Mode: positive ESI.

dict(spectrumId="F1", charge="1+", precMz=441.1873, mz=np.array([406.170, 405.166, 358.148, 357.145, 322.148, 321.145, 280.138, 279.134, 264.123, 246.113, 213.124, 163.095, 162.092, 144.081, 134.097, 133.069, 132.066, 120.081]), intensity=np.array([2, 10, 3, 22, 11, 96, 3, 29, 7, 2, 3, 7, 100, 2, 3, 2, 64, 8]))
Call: Ion C20H29N2O9+, likely [M+H]+ of C20H28N2O9; structure open. It comes off at 1.1 min.
Peak assignments: m/z 120.081 C8H10N+ | m/z 132.066 C5H10NO3+ | m/z 162.092 C10H12NO+ | m/z 264.123 C14H18NO4+ | m/z 279.134 C14H19N2O4+ | m/z 321.145 C16H21N2O5+ | m/z 357.145 C19H21N2O5+ loss of CH8O4 | m/z 405.166 C20H25N2O7+ loss of 2 H2O

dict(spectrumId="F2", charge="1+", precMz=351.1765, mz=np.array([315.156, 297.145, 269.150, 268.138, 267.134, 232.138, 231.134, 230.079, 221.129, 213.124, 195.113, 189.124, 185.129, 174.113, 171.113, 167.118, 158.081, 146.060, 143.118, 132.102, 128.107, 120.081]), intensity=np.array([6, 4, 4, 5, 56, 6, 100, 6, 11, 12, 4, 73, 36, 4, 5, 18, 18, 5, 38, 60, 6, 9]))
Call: Ion C14H27N2O8+, likely [M+H]+ of C14H26N2O8; structure open. It comes off at 1.1 min.
Peak assignments: m/z 120.081 C8H10N+ | m/z 128.107 C7H14NO+ | m/z 132.102 C6H14NO2+ | m/z 143.118 C7H15N2O+ | m/z 146.060 C9H8NO+ | m/z 158.081 C7H12NO3+ | m/z 167.118 C9H15N2O+ | m/z 171.113 C8H15N2O2+ | m/z 185.129 C9H17N2O2+ | m/z 189.124 C8H17N2O3+ | m/z 213.124 C10H17N2O3+ | m/z 221.129 C12H17N2O2+ | m/z 231.134 C10H19N2O4+ | m/z 267.134 C13H19N2O4+ loss of CH8O4 | m/z 269.150 C13H21N2O4+ loss of CH6O4 | m/z 315.156 C14H23N2O6+ loss of 2 H2O

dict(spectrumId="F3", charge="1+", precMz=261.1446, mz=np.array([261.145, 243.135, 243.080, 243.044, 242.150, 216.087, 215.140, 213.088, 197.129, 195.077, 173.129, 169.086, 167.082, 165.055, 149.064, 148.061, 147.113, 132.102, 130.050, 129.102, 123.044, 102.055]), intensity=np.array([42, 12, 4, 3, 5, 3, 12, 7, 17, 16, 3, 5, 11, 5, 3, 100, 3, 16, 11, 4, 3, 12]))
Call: Composition C11H21N2O5+; not identified further. It comes off at 0.8 min.
Peak assignments: m/z 102.055 C4H8NO2+ | m/z 129.102 C6H13N2O+ | m/z 130.050 C5H8NO3+ | m/z 132.102 C6H14NO2+ | m/z 148.061 C5H10NO4+ | m/z 165.055 C9H9O3+ loss of C2H12N2O2 | m/z 167.082 C8H11N2O2+ loss of C3H10O3 | m/z 169.086 C9H13O3+ loss of C2H8N2O2 | m/z 195.077 C9H11N2O3+ loss of C2H10O2 | m/z 197.129 C10H17N2O2+ loss of CH2O2 + H2O | m/z 213.088 C9H13N2O4+ loss of C2H8O | m/z 215.140 C10H19N2O3+ loss of CH2O2 | m/z 243.135 C11H19N2O4+ loss of H2O | m/z 261.145 C11H21N2O5+ precursor

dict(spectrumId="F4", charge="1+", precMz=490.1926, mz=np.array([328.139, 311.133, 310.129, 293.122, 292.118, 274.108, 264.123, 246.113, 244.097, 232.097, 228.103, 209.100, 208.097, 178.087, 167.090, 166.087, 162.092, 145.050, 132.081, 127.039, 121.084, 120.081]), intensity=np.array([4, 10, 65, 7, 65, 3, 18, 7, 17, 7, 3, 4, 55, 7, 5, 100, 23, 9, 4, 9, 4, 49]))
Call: Ion C21H32NO12+, likely [M+H]+ of C21H31NO12; structure open. It comes off at 1.0 min.
Peak assignments: m/z 120.081 C8H10N+ | m/z 127.039 C6H7O3+ | m/z 145.050 C6H9O4+ | m/z 162.092 C10H12NO+ | m/z 166.087 C9H12NO2+ | m/z 178.087 C10H12NO2+ | m/z 208.097 C11H14NO3+ | m/z 232.097 C13H14NO3+ | m/z 244.097 C14H14NO3+ | m/z 246.113 C14H16NO3+ | m/z 264.123 C14H18NO4+ | m/z 292.118 C15H18NO5+ | m/z 310.129 C15H20NO6+
Possible structures for C21H31NO12 [M+H]+ (probability): O=C(O)C(Cc1ccccc1)NCC1(O)OCC(O)C(OC2OC(CO)C(O)C(O)C2O)C1O (0.09) | O=C(O)C(Cc1ccccc1)NC1OC(CO)C(OC2OC(CO)C(O)C(O)C2O)C(O)C1O (0.03) | something else (0.88)

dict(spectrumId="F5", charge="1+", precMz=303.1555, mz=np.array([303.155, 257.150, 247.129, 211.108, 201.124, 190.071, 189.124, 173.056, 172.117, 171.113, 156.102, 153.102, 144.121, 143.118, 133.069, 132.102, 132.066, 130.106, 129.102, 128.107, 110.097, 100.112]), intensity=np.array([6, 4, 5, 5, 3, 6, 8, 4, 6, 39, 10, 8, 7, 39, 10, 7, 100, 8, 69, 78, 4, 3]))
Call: Composition C13H23N2O6+; not identified further. It comes off at 1.0 min.
Peak assignments: m/z 128.107 C7H14NO+ | m/z 129.102 C6H13N2O+ | m/z 132.066 C5H10NO3+ | m/z 132.102 C6H14NO2+ | m/z 143.118 C7H15N2O+ | m/z 153.102 C8H13N2O+ | m/z 156.102 C8H14NO2+ | m/z 171.113 C8H15N2O2+ | m/z 189.124 C8H17N2O3+ | m/z 190.071 C7H12NO5+ | m/z 211.108 C10H15N2O3+ loss of C3H8O3 | m/z 247.129 C10H19N2O5+ loss of C3H4O | m/z 303.155 C13H23N2O6+ precursor

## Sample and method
Source: Brevibacillus sp. CF112
Acquired on: Q Exactive
This injection: strain: Brevibacillus sp. CF112; extract: methanol-water (1:1); method: C18 reverse phase, positive mode, Q Exactive; medium: R2A; material: culture supernatant
Study: Populus trees 153 microbial isolates
Accession: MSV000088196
